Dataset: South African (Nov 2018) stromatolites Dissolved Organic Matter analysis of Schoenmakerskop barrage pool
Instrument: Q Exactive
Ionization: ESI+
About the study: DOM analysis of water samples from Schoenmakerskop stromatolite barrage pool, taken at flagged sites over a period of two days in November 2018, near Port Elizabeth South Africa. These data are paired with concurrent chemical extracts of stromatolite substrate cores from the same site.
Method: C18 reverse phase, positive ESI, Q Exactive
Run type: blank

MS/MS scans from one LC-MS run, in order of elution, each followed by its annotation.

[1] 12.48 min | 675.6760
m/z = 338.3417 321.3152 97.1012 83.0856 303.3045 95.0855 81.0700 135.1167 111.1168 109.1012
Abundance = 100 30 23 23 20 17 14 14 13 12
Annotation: Composition C44H87N2O2+; not identified further. Class: Fatty Acyls. (p = 0.99).
Fragment ions: 81.0700: C6H9+; 83.0856: C6H11+; 95.0855: C7H11+; 97.1012: C7H13+; 109.1012: C8H13+; 111.1168: C8H15+; 135.1167: C10H15+; 303.3045: C22H39+; 321.3152: C22H41O+; 338.3417: C22H44NO+

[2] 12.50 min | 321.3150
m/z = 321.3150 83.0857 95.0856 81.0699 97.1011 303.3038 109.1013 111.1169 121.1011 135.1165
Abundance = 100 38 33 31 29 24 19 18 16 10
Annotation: Composition C22H41O+; not identified further. Class: Fatty Acyls. May be an in-source fragment. (p = 1.00).
Fragment ions: 81.0699: C6H9+; 83.0857: C6H11+; 95.0856: C7H11+; 97.1011: C7H13+; 109.1013: C8H13+; 111.1169: C8H15+; 121.1011: C9H13+; 135.1165: C10H15+ (C12H26O lost); 303.3038: C22H39+ (H2O lost); 321.3150: precursor

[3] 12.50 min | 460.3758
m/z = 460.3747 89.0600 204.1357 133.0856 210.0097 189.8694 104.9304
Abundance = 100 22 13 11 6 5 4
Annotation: No annotation.

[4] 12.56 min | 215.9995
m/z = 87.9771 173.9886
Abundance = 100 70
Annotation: Unassigned.

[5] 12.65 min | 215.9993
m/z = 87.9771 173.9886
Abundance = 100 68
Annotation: Unknown.

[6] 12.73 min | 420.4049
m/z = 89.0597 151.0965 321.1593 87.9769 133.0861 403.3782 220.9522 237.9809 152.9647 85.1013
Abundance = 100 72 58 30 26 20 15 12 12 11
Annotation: Likely formula C24H50O4 ([M+NH4]+, ion C24H54NO4+). Class: Organooxygen compounds. (p = 0.96).
Possible structures for C24H50O4 [M+NH4]+ (probability): 2-[2-(2-octadecoxyethoxy)ethoxy]ethanol, CCCCCCCCCCCCCCCCCCOCCOCCOCCO (48%); not listed (52%)
Fragment ions: 85.1013: C6H13+; 151.0965: C6H15O4+; 403.3782: C24H51O4+ (NH3 lost)

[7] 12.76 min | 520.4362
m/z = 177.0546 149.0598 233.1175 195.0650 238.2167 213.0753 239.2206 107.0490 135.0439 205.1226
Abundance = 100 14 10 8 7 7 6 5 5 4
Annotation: Likely formula C32H54O4 ([M+NH4]+, ion C32H58NO4+). (p = 0.92).
Fragment ions: 107.0490: C7H7O+; 135.0439: C8H7O2+; 149.0598: C9H9O2+; 177.0546: C10H9O3+; 195.0650: C10H11O4+; 205.1226: C13H17O2+; 233.1175: C14H17O3+; 238.2167: C15H28NO+
